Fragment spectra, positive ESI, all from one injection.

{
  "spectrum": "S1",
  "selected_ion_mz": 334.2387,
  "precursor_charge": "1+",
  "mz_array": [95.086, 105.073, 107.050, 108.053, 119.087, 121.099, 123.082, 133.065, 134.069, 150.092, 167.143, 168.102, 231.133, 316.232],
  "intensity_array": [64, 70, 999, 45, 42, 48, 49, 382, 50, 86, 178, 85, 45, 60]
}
The ion is C20H32NO3+. Retention 4.5 min.
Annotated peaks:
- 95.086: C7H11+
- 107.050: C7H7O+
- 119.087: C9H11+
- 123.082: C8H11O+
- 133.065: C9H9O+
- 150.092: C9H12NO+
- 167.143: C11H19O+
- 168.102: C9H14NO2+

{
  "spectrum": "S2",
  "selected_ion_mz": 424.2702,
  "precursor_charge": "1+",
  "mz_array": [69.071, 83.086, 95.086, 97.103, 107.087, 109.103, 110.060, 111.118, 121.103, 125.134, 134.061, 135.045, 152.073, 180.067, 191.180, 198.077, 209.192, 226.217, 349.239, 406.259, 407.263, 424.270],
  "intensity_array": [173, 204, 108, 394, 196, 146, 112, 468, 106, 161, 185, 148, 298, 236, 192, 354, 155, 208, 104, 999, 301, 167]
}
The ion is C23H38NO6+. Retention 4.7 min.
Annotated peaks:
- 69.071: C5H9+
- 83.086: C6H11+
- 95.086: C7H11+
- 97.103: C7H13+
- 107.087: C8H11+
- 109.103: C8H13+
- 110.060: C6H8NO+
- 111.118: C8H15+
- 121.103: C9H13+
- 125.134: C9H17+
- 134.061: C8H8NO+
- 135.045: C8H7O2+
- 152.073: C8H10NO2+
- 180.067: C9H10NO3+
- 191.180: C14H23+
- 198.077: C9H12NO4+
- 209.192: C14H25O+
- 226.217: C14H28NO+
- 349.239: C21H33O4+ (C2H5NO2 lost)
- 406.259: C23H36NO5+ (H2O lost)
- 424.270: C23H38NO6+ precursor

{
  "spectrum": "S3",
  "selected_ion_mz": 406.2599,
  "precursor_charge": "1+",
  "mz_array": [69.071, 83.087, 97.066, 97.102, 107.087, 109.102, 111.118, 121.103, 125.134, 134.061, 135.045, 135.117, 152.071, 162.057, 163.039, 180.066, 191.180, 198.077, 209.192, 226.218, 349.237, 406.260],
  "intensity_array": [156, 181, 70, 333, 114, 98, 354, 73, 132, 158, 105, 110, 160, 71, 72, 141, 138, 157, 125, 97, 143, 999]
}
The ion is C23H36NO5+. Retention 4.7 min.
Annotated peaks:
- 69.071: C5H9+
- 83.087: C6H11+
- 97.066: C6H9O+
- 97.102: C7H13+
- 107.087: C8H11+
- 109.102: C8H13+
- 111.118: C8H15+
- 121.103: C9H13+
- 125.134: C9H17+
- 134.061: C8H8NO+
- 135.045: C8H7O2+
- 135.117: C10H15+
- 152.071: C8H10NO2+
- 162.057: C9H8NO2+
- 163.039: C9H7O3+
- 180.066: C9H10NO3+
- 191.180: C14H23+
- 198.077: C9H12NO4+
- 209.192: C14H25O+
- 226.218: C14H28NO+
- 349.237: C21H33O4+ (C2H3NO lost)
- 406.260: C23H36NO5+ precursor

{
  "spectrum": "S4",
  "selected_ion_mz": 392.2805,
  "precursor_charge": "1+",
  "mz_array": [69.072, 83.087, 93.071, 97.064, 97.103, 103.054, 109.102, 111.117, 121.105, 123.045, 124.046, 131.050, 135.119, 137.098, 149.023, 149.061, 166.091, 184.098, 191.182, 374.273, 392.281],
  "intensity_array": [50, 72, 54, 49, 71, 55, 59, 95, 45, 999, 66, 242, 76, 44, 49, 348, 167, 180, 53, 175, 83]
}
The ion is C23H38NO4+. Retention 4.9 min.
Annotated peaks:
- 83.087: C6H11+
- 93.071: C7H9+
- 97.064: C6H9O+
- 97.103: C7H13+
- 103.054: C8H7+
- 109.102: C8H13+
- 111.117: C8H15+
- 131.050: C9H7O+
- 135.119: C10H15+
- 137.098: C9H13O+
- 149.023: C8H5O3+
- 149.061: C9H9O2+
- 184.098: C9H14NO3+
- 191.182: C14H23+
- 374.273: C23H36NO3+ (H2O lost)
- 392.281: C23H38NO4+ precursor

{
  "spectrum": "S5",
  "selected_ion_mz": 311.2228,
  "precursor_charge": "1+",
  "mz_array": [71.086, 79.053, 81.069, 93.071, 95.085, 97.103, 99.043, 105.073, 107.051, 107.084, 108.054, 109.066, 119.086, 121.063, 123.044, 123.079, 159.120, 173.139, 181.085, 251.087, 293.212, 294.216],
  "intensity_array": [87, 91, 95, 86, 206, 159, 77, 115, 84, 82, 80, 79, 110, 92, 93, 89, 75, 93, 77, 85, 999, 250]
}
The ion is C18H31O4+. Retention 4.9 min.
Annotated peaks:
- 71.086: C5H11+
- 79.053: C6H7+
- 93.071: C7H9+
- 95.085: C7H11+
- 97.103: C7H13+
- 109.066: C7H9O+
- 119.086: C9H11+
- 293.212: C18H29O3+ (H2O lost)

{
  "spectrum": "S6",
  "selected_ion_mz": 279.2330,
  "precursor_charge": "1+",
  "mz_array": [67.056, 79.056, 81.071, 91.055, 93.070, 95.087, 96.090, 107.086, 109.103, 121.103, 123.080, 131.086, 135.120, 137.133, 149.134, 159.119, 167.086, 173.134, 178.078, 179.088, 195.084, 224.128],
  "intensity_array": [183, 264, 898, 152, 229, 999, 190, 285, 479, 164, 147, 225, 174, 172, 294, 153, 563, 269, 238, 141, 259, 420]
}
The ion is C18H31O2+. Retention 5.0 min.
Annotated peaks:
- 79.056: C6H7+
- 81.071: C6H9+
- 91.055: C7H7+
- 93.070: C7H9+
- 95.087: C7H11+
- 107.086: C8H11+
- 109.103: C8H13+
- 123.080: C8H11O+
- 131.086: C10H11+
- 137.133: C10H17+
- 149.134: C11H17+

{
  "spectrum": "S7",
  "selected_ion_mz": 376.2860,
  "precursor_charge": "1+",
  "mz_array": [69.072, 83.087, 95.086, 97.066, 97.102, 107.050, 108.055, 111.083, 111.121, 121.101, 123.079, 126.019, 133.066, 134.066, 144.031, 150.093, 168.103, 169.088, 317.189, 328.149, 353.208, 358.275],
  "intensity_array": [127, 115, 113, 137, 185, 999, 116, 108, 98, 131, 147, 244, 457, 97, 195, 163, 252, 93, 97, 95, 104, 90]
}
The ion is C23H38NO3+. Retention 5.1 min.
Annotated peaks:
- 83.087: C6H11+
- 95.086: C7H11+
- 97.066: C6H9O+
- 97.102: C7H13+
- 107.050: C7H7O+
- 121.101: C9H13+
- 126.019: C5H4NO3+
- 133.066: C9H9O+
- 150.093: C9H12NO+
- 168.103: C9H14NO2+
- 169.088: C9H13O3+
- 358.275: C23H36NO2+ (H2O lost)

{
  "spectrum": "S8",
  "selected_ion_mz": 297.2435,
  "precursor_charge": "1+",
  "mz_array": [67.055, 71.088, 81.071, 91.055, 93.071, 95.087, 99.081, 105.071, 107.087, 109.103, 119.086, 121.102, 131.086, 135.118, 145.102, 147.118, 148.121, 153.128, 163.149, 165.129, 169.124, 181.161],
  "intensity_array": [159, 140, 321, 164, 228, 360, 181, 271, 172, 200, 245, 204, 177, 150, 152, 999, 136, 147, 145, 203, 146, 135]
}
The ion is C18H33O3+. Retention 5.4 min.
Annotated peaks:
- 67.055: C5H7+
- 81.071: C6H9+
- 91.055: C7H7+
- 93.071: C7H9+
- 95.087: C7H11+
- 99.081: C6H11O+
- 105.071: C8H9+
- 107.087: C8H11+
- 109.103: C8H13+
- 119.086: C9H11+
- 121.102: C9H13+
- 131.086: C10H11+
- 135.118: C10H15+
- 145.102: C11H13+
- 147.118: C11H15+
- 153.128: C10H17O+
- 163.149: C12H19+
- 165.129: C11H17O+
- 169.124: C10H17O2+
- 181.161: C12H21O+

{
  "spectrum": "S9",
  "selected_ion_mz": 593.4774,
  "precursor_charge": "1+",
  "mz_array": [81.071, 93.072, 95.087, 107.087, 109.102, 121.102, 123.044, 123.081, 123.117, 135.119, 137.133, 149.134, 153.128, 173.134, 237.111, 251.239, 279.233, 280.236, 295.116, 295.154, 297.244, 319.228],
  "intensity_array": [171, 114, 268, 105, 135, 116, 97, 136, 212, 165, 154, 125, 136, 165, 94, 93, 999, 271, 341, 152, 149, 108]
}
The ion is C36H65O6+. Retention 5.4 min.
Annotated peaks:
- 81.071: C6H9+
- 95.087: C7H11+
- 107.087: C8H11+
- 109.102: C8H13+
- 121.102: C9H13+
- 123.081: C8H11O+
- 123.117: C9H15+
- 135.119: C10H15+
- 137.133: C10H17+
- 149.134: C11H17+
- 153.128: C10H17O+
- 173.134: C13H17+
- 251.239: C17H31O+
- 279.233: C18H31O2+
- 295.154: C16H23O5+
- 297.244: C18H33O3+
- 319.228: C20H31O3+

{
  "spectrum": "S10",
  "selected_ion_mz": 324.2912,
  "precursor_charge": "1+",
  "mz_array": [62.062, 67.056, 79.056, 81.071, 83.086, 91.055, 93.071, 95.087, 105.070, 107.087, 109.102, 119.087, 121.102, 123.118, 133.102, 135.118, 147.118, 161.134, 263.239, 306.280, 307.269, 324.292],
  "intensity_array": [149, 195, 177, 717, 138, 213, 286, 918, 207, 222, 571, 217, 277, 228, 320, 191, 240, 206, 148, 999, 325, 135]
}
The ion is C20H38NO2+. Retention 5.5 min.
Annotated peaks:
- 67.056: C5H7+
- 79.056: C6H7+
- 81.071: C6H9+
- 83.086: C6H11+
- 91.055: C7H7+
- 93.071: C7H9+
- 95.087: C7H11+
- 105.070: C8H9+
- 107.087: C8H11+
- 109.102: C8H13+
- 119.087: C9H11+
- 121.102: C9H13+
- 123.118: C9H15+
- 133.102: C10H13+
- 135.118: C10H15+
- 147.118: C11H15+
- 161.134: C12H17+
- 263.239: C18H31O+ (C2H7NO lost)
- 306.280: C20H36NO+ (H2O lost)
- 324.292: C20H38NO2+ precursor

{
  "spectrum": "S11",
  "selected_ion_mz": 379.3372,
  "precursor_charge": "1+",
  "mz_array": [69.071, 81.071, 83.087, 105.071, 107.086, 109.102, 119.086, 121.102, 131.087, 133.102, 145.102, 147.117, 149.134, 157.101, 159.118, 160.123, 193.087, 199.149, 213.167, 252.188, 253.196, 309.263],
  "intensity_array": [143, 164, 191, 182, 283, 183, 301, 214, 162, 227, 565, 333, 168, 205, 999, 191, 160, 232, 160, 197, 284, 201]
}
The ion is C28H43+. Class: Steroids and steroid derivatives. Retention 5.6 min.
Annotated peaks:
- 69.071: C5H9+
- 81.071: C6H9+
- 83.087: C6H11+
- 105.071: C8H9+
- 107.086: C8H11+
- 109.102: C8H13+
- 119.086: C9H11+
- 121.102: C9H13+
- 131.087: C10H11+
- 133.102: C10H13+
- 145.102: C11H13+
- 147.117: C11H15+
- 149.134: C11H17+
- 159.118: C12H15+
- 199.149: C15H19+
- 253.196: C19H25+

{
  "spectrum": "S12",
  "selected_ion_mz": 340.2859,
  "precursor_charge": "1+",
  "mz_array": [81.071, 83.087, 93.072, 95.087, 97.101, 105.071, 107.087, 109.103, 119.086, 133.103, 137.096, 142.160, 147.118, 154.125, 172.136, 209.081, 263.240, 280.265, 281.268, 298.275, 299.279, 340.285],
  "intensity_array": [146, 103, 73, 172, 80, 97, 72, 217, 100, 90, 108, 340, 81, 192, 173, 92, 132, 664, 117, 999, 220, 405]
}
Likely formula C20H37NO3 ([M+H]+, ion C20H38NO3+). Class: Fatty Acyls. Retention 5.6 min.
Annotated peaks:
- 81.071: C6H9+
- 83.087: C6H11+
- 93.072: C7H9+
- 95.087: C7H11+
- 97.101: C7H13+
- 105.071: C8H9+
- 107.087: C8H11+
- 109.103: C8H13+
- 119.086: C9H11+
- 133.103: C10H13+
- 137.096: C9H13O+
- 142.160: C9H20N+
- 147.118: C11H15+
- 263.240: C18H31O+ (C2H7NO2 lost)
- 280.265: C18H34NO+ (C2H4O2 lost)
- 298.275: C18H36NO2+ (C2H2O lost)
- 340.285: C20H38NO3+ precursor

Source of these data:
Organism or sample type: Penicillium brevicompactum
Instrument: impact HD
Preparation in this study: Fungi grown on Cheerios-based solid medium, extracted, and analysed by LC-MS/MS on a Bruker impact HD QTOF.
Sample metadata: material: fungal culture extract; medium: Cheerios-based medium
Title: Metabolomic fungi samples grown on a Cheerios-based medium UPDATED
